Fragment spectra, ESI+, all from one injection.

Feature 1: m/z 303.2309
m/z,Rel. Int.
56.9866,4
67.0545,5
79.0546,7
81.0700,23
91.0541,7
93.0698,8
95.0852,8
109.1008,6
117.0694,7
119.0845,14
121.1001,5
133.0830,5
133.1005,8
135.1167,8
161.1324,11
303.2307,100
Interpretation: Ion formula C20H31O2+; adduct and structure open. (p = 1.00). It comes off at 7.4 min.

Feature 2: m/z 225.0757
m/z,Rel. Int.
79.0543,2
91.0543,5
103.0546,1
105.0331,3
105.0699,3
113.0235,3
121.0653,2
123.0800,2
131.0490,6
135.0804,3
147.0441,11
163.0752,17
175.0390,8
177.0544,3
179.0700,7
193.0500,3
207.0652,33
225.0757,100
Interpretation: C11H13O5+; most likely C11H12O5 as [M+H]+. No structure assigned. (p = 0.98). It comes off at 3.4 min.
Ranked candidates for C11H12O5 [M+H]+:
Multiforisin A, CC=Cc1oc(=O)c(CO)c(OC)c1C=O (0.27)
Erinaceolactone F, COc1cc2c(c(O)c1CCO)COC2=O (0.13)
other (0.60)

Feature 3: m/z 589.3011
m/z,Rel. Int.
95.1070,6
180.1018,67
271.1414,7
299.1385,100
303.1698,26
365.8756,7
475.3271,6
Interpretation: C33H41N4O6+; most likely C33H40N4O6 as [M+H]+. No structure assigned. Likely class: Tetrapyrroles and derivatives. (p = 0.97). It comes off at 6.5 min.

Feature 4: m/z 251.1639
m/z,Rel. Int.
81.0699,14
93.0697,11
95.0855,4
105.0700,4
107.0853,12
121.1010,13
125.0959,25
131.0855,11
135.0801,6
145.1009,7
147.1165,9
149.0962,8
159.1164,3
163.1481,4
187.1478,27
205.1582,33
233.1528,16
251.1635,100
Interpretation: Peaks explained: 233.1528 C15H21O2+, 205.1582 C14H21O+, 187.1478 C14H19+, 125.0959 C8H13O+. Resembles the [M+H-H2O]+ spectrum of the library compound (CCC=CC=CC1(C)OC(CC(CO)OC)=CC1=O, m/z 249.1485); the precursor differs by +H2. That gives C15H23O3+. The link is tentative. It comes off at 4.4 min.

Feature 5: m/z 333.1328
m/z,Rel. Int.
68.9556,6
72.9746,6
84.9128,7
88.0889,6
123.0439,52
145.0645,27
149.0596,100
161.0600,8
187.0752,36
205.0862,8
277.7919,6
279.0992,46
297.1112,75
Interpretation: Ion formula C18H21O6+; adduct and structure open. (p = 1.00). It comes off at 2.7 min.

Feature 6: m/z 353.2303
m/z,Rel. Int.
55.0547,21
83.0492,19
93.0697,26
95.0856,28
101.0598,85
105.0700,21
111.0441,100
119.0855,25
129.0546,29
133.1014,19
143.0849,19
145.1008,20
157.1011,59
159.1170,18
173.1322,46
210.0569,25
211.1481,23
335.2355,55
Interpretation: Fragment formulas: 173.1322 C13H17+, 157.1011 C12H13+, 111.0441 C6H7O2+, 101.0598 C5H9O2+. Level 3: related to the [M+H]+ ion of a known compound, CCC=CCC(O)C=CC1C(O)CC2OC(=CCCCC(=O)O)CC21, with +H2 (+2.0157 Da). That gives C20H32O5 ([M+H]+). The formula is firmer than the structure. It comes off at 3.9 min.

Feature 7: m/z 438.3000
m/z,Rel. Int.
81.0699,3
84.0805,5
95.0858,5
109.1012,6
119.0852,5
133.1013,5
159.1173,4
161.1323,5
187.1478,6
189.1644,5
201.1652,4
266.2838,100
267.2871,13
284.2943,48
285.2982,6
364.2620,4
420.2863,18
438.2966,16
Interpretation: Best formula C28H39NO3 as [M+H]+; not identified further. It comes off at 6.4 min.

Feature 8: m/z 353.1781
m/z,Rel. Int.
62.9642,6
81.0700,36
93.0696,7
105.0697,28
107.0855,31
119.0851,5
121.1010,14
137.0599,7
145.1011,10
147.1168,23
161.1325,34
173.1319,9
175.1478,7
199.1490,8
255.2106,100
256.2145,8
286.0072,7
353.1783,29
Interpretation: Fragments: 255.2106 C19H27+, 81.0700 C6H9+. Ion formula C19H29O4S+; adduct and structure open. Likely class: Steroids and steroid derivatives. (p = 0.99). It comes off at 3.6 min.
Ranked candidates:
4-androsten-3beta,17beta-diol 17-sulfate, CC12CCC(O)C=C1CCC1C2CCC2(C)C(OS(=O)(=O)O)CCC12 as [M+H-H2O]+ (0.18)
CC12C=CCC1C1CC=C3CC(OS(=O)(=O)O)CCC3(C)C1CC2 as [M+H]+ (0.13)
epiandrosterone sulfate, CC12CCC3C(CCC4CC(OS(=O)(=O)O)CCC43C)C1CCC2=O as [M+H-H2O]+ (0.09)
CC12CCC3C(CC=C4CC(S(=O)(=O)O)CCC43C)C1CCC2=O as [M+H]+ (0.04)
other (0.56)

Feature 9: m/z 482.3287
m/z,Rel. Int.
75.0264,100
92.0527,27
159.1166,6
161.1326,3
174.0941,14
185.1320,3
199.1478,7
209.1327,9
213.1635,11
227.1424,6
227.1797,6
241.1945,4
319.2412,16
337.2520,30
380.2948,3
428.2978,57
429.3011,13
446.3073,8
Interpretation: Fragment formulas: 428.2978 C27H42NOS+, 337.2520 C24H33O+, 75.0264 C3H7S+. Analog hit: Met-CA | CSCCC(NC(=O)CCC(C)C1CCC2C3C(O)CC4CC(O)CCC4(C)C3CC(O)C12C)C(=O)O | [M+H]+ | delta -58.0055 | -C2H2O2. Likely C27H47NO4S, observed as [M+H]+. The link is tentative. It comes off at 5.1 min.

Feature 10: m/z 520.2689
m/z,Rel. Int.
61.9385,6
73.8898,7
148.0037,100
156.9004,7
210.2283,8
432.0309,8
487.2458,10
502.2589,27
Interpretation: Ion formula C26H43NNaO6S+; adduct and structure open. (p = 0.91). It comes off at 4.2 min.

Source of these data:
Organism or sample type: Rattus
MS platform: Q Exactive
Preparation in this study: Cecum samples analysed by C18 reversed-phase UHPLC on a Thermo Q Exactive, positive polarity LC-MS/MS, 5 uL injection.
Material: cecum
Method: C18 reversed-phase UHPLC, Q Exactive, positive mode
Data set: SEED - Rat Cecum
